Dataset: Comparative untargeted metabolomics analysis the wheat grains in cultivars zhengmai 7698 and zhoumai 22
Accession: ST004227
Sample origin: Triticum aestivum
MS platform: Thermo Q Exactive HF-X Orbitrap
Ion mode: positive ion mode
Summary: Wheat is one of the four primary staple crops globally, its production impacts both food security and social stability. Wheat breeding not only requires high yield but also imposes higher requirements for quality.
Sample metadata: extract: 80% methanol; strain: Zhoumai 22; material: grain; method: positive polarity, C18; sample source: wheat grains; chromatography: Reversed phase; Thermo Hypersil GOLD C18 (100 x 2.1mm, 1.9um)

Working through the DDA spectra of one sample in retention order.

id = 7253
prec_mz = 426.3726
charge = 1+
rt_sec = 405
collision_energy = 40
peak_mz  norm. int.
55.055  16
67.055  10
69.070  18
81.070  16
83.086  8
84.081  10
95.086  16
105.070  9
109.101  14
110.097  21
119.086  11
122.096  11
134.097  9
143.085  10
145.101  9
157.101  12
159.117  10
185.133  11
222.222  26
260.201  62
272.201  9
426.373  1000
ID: Best ion formula, uncertain: C29H48NO+.
Annotated peaks: 426.373 C29H48NO+ (precursor); 272.201 C18H26NO+; 260.201 C17H26NO+; 222.222 C15H28N+; 185.133 C14H17+; 159.117 C12H15+; 157.101 C12H13+; 145.101 C11H13+; 143.085 C11H11+; 134.097 C9H12N+; 122.096 C8H12N+; 119.086 C9H11+; 110.097 C7H12N+; 109.101 C8H13+; 105.070 C8H9+; 95.086 C7H11+; 84.081 C5H10N+; 83.086 C6H11+; 81.070 C6H9+; 69.070 C5H9+; 67.055 C5H7+; 55.055 C4H7+

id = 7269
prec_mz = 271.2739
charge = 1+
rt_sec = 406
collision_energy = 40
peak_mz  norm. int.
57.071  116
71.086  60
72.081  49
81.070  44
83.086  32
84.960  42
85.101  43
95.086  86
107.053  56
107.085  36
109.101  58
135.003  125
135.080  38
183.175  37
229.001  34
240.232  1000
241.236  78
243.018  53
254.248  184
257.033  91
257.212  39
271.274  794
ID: Ion C16H35N2O+, likely [M+H]+ of C16H34N2O; structure open.
Possible structures for C16H34N2O [M+H]+ (probability): N-[3-(methylamino)propyl]dodecanamide, CCCCCCCCCCCC(=O)NCCCNC (0.49); other (0.51)
Annotated peaks: 271.274 C16H35N2O+ (precursor); 254.248 C16H32NO+ (loss of NH3); 240.232 C15H30NO+ (loss of CH5N); 109.101 C8H13+; 95.086 C7H11+; 85.101 C6H13+; 81.070 C6H9+; 72.081 C4H10N+; 71.086 C5H11+; 57.071 C4H9+

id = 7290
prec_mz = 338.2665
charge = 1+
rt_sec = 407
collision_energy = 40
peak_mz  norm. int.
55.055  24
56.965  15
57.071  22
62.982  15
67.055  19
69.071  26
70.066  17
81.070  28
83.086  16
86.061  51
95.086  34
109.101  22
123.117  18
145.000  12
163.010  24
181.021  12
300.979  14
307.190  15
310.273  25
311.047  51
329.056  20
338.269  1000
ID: Ion formula C18H37NNaO3+; adduct and structure open. This ion alone may not settle the call.
Annotated peaks: 338.269 C18H37NNaO3+ (precursor); 310.273 C17H37NNaO2+ (loss of CO); 123.117 C9H15+; 109.101 C8H13+; 95.086 C7H11+; 86.061 C4H8NO+; 83.086 C6H11+; 81.070 C6H9+; 70.066 C4H8N+; 69.071 C5H9+; 67.055 C5H7+; 57.071 C4H9+; 55.055 C4H7+

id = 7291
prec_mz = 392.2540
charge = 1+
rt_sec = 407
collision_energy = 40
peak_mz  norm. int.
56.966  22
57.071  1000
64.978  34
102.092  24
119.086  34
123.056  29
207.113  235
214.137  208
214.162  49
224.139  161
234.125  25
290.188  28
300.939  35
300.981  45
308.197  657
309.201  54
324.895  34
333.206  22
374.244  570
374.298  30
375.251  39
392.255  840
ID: Ion C21H34N3O4+, likely [M+H]+ of C21H33N3O4; structure open.
Possible structures for C21H33N3O4 [M+H]+ (probability): CC(C)(C)C(=O)Nc1cc(NC(=O)C(C)(C)C)c(O)c(NC(=O)C(C)(C)C)c1 (in silico) (0.19); other (0.81)
Annotated peaks: 392.255 C21H34N3O4+ (precursor); 374.244 C21H32N3O3+ (loss of H2O); 308.197 C16H26N3O3+ (loss of C5H8O); 224.139 C11H18N3O2+; 207.113 C11H15N2O2+; 57.071 C4H9+

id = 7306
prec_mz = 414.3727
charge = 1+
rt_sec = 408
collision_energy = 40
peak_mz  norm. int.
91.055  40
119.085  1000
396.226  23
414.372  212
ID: Best ion formula, uncertain: C28H48NO+.
Annotated peaks: 414.372 C28H48NO+ (precursor); 119.085 C9H11+

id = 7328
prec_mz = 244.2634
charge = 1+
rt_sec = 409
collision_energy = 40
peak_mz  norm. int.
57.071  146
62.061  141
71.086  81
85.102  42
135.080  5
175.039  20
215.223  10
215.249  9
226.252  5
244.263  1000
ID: Ion formula C15H34NO+; adduct and structure open.
Annotated peaks: 244.263 C15H34NO+ (precursor); 85.102 C6H13+; 71.086 C5H11+; 62.061 C2H8NO+; 57.071 C4H9+

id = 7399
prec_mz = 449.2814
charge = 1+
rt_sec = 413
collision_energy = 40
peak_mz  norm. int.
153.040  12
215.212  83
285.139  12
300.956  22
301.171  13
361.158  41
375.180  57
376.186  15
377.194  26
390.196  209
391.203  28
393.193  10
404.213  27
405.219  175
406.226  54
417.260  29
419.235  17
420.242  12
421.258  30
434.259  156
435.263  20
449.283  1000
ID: Unknown.

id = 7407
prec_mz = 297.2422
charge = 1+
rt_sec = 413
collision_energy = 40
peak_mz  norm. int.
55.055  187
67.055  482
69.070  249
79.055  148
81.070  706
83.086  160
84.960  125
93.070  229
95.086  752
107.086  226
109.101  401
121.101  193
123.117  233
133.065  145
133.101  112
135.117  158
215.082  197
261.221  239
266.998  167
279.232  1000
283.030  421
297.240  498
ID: Ion formula C18H33O3+; adduct and structure open.
Annotated peaks: 297.240 C18H33O3+ (precursor); 279.232 C18H31O2+ (loss of H2O); 261.221 C18H29O+ (loss of 2 H2O); 135.117 C10H15+; 133.101 C10H13+; 133.065 C9H9O+; 123.117 C9H15+; 121.101 C9H13+; 109.101 C8H13+; 107.086 C8H11+; 95.086 C7H11+; 93.070 C7H9+; 83.086 C6H11+; 81.070 C6H9+; 79.055 C6H7+; 69.070 C5H9+; 67.055 C5H7+; 55.055 C4H7+

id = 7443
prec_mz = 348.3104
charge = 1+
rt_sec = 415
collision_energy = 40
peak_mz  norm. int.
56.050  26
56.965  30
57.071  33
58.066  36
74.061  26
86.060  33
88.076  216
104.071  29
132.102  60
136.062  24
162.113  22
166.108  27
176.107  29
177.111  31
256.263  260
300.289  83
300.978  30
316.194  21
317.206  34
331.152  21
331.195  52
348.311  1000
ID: Ion formula C19H42NO4+; adduct and structure open.
Annotated peaks: 348.311 C19H42NO4+ (precursor); 256.263 C16H34NO+ (loss of C3H8O3); 166.108 C6H16NO4+; 162.113 C7H16NO3+; 136.062 C4H10NO4+; 132.102 C6H14NO2+; 104.071 C4H10NO2+; 88.076 C4H10NO+; 86.060 C4H8NO+; 74.061 C3H8NO+; 58.066 C3H8N+; 57.071 C4H9+; 56.050 C3H6N+

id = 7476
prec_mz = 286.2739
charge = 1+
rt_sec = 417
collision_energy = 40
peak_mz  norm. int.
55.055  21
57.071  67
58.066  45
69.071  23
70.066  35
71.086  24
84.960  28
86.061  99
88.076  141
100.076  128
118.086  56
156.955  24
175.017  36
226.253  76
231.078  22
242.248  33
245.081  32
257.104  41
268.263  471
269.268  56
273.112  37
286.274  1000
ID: Ion C17H36NO2+, likely [M+H]+ of C17H35NO2; structure open.
Annotated peaks: 286.274 C17H36NO2+ (precursor); 268.263 C17H34NO+ (loss of H2O); 242.248 C15H32NO+ (loss of C2H4O); 226.253 C15H32N+ (loss of C2H4O2); 118.086 C5H12NO2+; 100.076 C5H10NO+; 88.076 C4H10NO+; 86.061 C4H8NO+; 71.086 C5H11+; 70.066 C4H8N+; 69.071 C5H9+; 58.066 C3H8N+; 57.071 C4H9+; 55.055 C4H7+

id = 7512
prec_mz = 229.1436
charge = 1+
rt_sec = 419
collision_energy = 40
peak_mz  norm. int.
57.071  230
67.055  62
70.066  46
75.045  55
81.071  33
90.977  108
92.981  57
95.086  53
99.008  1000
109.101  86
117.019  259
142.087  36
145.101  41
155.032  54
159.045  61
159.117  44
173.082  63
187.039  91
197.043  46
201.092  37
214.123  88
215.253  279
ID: Ion C12H21O4+, likely [M+H]+ of C12H20O4; structure open. Likely class: Fatty Acyls.
Possible structures for C12H20O4 [M+H]+ (probability): Dibutyl maleate, CCCCOC(=O)C=CC(=O)OCCCC (0.10); bis(2-methylpropyl) (E)-but-2-enedioate, CC(C)COC(=O)C=CC(=O)OCC(C)C (0.10); bis(2-methylpropyl) 2-methylidenepropanedioate, C=C(C(=O)OCC(C)C)C(=O)OCC(C)C (0.04); other (0.76)
Annotated peaks: 173.082 C8H13O4+ (loss of C4H8); 145.101 C11H13+ (loss of CH8O4); 117.019 C4H5O4+; 109.101 C8H13+; 99.008 C4H3O3+; 95.086 C7H11+; 75.045 C3H7O2+; 67.055 C5H7+; 57.071 C4H9+

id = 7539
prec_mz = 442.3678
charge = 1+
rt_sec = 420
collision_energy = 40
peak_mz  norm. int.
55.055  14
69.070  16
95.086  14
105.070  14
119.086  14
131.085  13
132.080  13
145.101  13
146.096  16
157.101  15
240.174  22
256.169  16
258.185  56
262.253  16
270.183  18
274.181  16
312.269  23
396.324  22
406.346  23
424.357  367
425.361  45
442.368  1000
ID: Ion formula C29H48NO2+; adduct and structure open.
Annotated peaks: 442.368 C29H48NO2+ (precursor); 424.357 C29H46NO+ (loss of H2O); 312.269 C22H34N+; 274.181 C17H24NO2+; 262.253 C18H32N+; 258.185 C17H24NO+; 256.169 C17H22NO+; 240.174 C17H22N+; 157.101 C12H13+; 146.096 C10H12N+; 69.070 C5H9+

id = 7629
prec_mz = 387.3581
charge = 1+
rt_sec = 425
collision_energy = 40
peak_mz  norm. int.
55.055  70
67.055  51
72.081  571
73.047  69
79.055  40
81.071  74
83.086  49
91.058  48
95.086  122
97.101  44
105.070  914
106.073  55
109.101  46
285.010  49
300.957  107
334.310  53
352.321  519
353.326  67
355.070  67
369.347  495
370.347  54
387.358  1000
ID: Ion C22H47N2O3+, likely [M+H]+ of C22H46N2O3; structure open.
Annotated peaks: 387.358 C22H47N2O3+ (precursor); 369.347 C22H45N2O2+ (loss of H2O); 352.321 C22H42NO2+ (loss of H2O + NH3); 334.310 C22H40NO+ (loss of 2 H2O + NH3); 109.101 C8H13+; 105.070 C8H9+; 97.101 C7H13+; 95.086 C7H11+; 83.086 C6H11+; 81.071 C6H9+; 79.055 C6H7+; 72.081 C4H10N+; 67.055 C5H7+; 55.055 C4H7+

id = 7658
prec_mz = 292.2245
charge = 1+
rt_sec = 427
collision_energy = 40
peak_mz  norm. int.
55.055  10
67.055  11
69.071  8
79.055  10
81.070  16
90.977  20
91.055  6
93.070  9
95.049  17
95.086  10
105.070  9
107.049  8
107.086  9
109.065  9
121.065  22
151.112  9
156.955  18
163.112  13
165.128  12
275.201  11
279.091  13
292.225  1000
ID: Ion formula C16H31NNaO2+; adduct and structure open. This ion alone may not settle the call.
Annotated peaks: 292.225 C16H31NNaO2+ (precursor); 165.128 C11H17O+; 151.112 C10H15O+; 121.065 C8H9O+; 109.065 C7H9O+; 107.086 C8H11+; 107.049 C7H7O+; 105.070 C8H9+; 95.086 C7H11+; 95.049 C6H7O+; 93.070 C7H9+; 91.055 C7H7+; 81.070 C6H9+; 79.055 C6H7+; 69.071 C5H9+; 67.055 C5H7+; 55.055 C4H7+

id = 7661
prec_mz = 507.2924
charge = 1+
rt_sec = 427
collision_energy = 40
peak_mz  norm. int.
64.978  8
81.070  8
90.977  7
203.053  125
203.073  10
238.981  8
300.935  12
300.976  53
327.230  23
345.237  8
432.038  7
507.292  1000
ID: Ion C26H44NaO8+, likely [M+Na]+ of C26H44O8; structure open. Likely class: Prenol lipids.
Annotated peaks: 507.292 C26H44NaO8+ (precursor); 327.230 C20H32NaO2+; 238.981 C7H4NaO8+; 203.053 C6H12NaO6+; 81.070 C6H9+

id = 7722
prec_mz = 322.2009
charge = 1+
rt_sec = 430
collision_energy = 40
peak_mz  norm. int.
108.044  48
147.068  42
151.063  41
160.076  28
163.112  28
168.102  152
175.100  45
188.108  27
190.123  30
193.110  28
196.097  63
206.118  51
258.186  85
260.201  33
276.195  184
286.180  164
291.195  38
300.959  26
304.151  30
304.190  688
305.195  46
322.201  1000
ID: Ion C18H28NO4+, likely [M+H]+ of C18H27NO4; structure open.
Annotated peaks: 322.201 C18H28NO4+ (precursor); 304.190 C18H26NO3+ (loss of H2O); 286.180 C18H24NO2+ (loss of 2 H2O); 276.195 C17H26NO2+ (loss of CH2O2); 260.201 C17H26NO+ (loss of CH2O3); 258.186 C17H24NO+ (loss of CH2O2 + H2O); 206.118 C12H16NO2+; 196.097 C10H14NO3+; 190.123 C12H16NO+; 168.102 C9H14NO2+; 163.112 C11H15O+; 160.076 C10H10NO+; 108.044 C6H6NO+

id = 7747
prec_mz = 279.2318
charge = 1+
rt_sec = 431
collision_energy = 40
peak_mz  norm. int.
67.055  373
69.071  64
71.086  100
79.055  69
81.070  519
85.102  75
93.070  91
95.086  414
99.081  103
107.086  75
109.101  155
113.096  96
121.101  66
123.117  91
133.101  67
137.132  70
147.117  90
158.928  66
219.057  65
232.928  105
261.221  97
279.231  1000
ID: Ion formula C18H31O2+; adduct and structure open. Likely class: Fatty Acyls.
Annotated peaks: 279.231 C18H31O2+ (precursor); 261.221 C18H29O+ (loss of H2O); 147.117 C11H15+; 137.132 C10H17+; 133.101 C10H13+; 123.117 C9H15+; 121.101 C9H13+; 113.096 C7H13O+; 109.101 C8H13+; 107.086 C8H11+; 99.081 C6H11O+; 95.086 C7H11+; 93.070 C7H9+; 85.102 C6H13+; 81.070 C6H9+; 79.055 C6H7+; 71.086 C5H11+; 69.071 C5H9+; 67.055 C5H7+

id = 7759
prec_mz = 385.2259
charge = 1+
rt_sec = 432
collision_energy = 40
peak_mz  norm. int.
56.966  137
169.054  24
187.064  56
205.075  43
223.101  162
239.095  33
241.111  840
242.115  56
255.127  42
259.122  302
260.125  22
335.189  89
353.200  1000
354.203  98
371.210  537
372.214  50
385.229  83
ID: No confident match or formula.

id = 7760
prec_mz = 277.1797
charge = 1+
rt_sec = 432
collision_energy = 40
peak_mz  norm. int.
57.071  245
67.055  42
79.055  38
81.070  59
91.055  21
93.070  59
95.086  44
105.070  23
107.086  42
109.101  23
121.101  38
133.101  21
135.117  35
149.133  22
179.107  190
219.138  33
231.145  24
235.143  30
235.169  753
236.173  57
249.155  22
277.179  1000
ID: Ion formula C17H25O3+; adduct and structure open.
Annotated peaks: 277.179 C17H25O3+ (precursor); 235.169 C15H23O2+ (loss of C2H2O); 219.138 C14H19O2+ (loss of C3H6O); 179.107 C11H15O2+ (loss of C6H10O); 135.117 C10H15+; 121.101 C9H13+; 107.086 C8H11+; 95.086 C7H11+; 93.070 C7H9+; 81.070 C6H9+; 79.055 C6H7+; 67.055 C5H7+; 57.071 C4H9+

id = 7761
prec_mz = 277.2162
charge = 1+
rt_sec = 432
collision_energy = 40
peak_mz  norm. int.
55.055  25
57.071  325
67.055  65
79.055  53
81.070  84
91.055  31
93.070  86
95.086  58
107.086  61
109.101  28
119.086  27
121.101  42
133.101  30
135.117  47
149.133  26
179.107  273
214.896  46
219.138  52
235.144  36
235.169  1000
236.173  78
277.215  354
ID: Ion formula C18H29O2+; adduct and structure open. May be an in-source fragment.
Annotated peaks: 277.215 C18H29O2+ (precursor); 235.169 C15H23O2+ (loss of C3H6); 219.138 C14H19O2+ (loss of C4H10); 179.107 C11H15O2+ (loss of C7H14); 135.117 C10H15+; 121.101 C9H13+; 107.086 C8H11+; 95.086 C7H11+; 93.070 C7H9+; 81.070 C6H9+; 79.055 C6H7+; 67.055 C5H7+; 57.071 C4H9+

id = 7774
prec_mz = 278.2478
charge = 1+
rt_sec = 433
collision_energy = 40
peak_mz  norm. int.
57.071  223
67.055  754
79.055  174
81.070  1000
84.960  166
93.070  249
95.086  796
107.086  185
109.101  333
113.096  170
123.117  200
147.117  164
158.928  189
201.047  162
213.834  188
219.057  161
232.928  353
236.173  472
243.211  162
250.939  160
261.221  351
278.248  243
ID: Ion formula C18H32NO+; adduct and structure open.
Annotated peaks: 278.248 C18H32NO+ (precursor); 261.221 C18H29O+ (loss of NH3); 243.211 C18H27+ (loss of H2O + NH3); 147.117 C11H15+; 123.117 C9H15+; 113.096 C7H13O+; 109.101 C8H13+; 107.086 C8H11+; 95.086 C7H11+; 93.070 C7H9+; 81.070 C6H9+; 79.055 C6H7+; 67.055 C5H7+; 57.071 C4H9+

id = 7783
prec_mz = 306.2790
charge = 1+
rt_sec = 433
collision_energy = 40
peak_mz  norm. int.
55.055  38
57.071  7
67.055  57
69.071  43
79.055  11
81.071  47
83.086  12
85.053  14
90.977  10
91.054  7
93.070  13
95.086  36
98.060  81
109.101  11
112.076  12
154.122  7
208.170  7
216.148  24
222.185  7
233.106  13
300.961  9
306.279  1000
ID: Ion C20H36NO+, likely [M+H]+ of C20H35NO; structure open.
Possible structures for C20H35NO [M+H]+ (probability): 2-[(8Z,11Z)-heptadeca-8,11-dienyl]-4,5-dihydro-1,3-oxazole, CCCCCC=CCC=CCCCCCCCC1=NCCO1 (0.30); other (0.70)
Annotated peaks: 306.279 C20H36NO+ (precursor); 222.185 C14H24NO+ (loss of C6H12); 208.170 C13H22NO+ (loss of C7H14); 154.122 C9H16NO+; 112.076 C6H10NO+; 109.101 C8H13+; 98.060 C5H8NO+; 95.086 C7H11+; 93.070 C7H9+; 91.054 C7H7+; 83.086 C6H11+; 81.071 C6H9+; 79.055 C6H7+; 69.071 C5H9+; 67.055 C5H7+; 57.071 C4H9+; 55.055 C4H7+

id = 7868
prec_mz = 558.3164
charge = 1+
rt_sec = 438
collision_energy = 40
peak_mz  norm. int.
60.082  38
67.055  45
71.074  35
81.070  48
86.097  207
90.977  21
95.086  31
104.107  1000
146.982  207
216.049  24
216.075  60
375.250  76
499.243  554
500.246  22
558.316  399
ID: Ion C26H50NNaO8P+, likely [M+Na]+ of C26H50NO8P; structure open. Likely class: Glycerophospholipids.
Annotated peaks: 558.316 C26H50NNaO8P+ (precursor); 499.243 C23H41NaO8P+ (loss of C3H9N); 146.982 C2H5NaO4P+; 104.107 C5H14NO+; 86.097 C5H12N+; 81.070 C6H9+; 67.055 C5H7+

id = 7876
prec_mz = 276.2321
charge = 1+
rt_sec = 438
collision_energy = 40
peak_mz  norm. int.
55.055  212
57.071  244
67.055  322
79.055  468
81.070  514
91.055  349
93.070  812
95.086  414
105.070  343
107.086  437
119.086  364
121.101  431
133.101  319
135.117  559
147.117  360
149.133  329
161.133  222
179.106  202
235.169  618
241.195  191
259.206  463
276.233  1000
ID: Ion formula C18H30NO+; adduct and structure open.
Annotated peaks: 276.233 C18H30NO+ (precursor); 259.206 C18H27O+ (loss of NH3); 241.195 C18H25+ (loss of H2O + NH3); 161.133 C12H17+; 149.133 C11H17+; 147.117 C11H15+; 135.117 C10H15+; 133.101 C10H13+; 121.101 C9H13+; 119.086 C9H11+; 107.086 C8H11+; 105.070 C8H9+; 95.086 C7H11+; 93.070 C7H9+; 91.055 C7H7+; 81.070 C6H9+; 79.055 C6H7+; 67.055 C5H7+; 57.071 C4H9+; 55.055 C4H7+

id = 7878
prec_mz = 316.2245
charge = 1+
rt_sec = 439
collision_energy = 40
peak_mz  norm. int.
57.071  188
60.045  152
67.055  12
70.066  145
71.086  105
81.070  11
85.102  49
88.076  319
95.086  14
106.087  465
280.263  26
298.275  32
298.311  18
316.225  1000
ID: Ion formula C18H31NNaO2+; adduct and structure open. This ion alone may not settle the call.
Annotated peaks: 316.225 C18H31NNaO2+ (precursor); 106.087 C4H12NO2+; 88.076 C4H10NO+; 85.102 C6H13+; 71.086 C5H11+; 70.066 C4H8N+; 60.045 C2H6NO+; 57.071 C4H9+
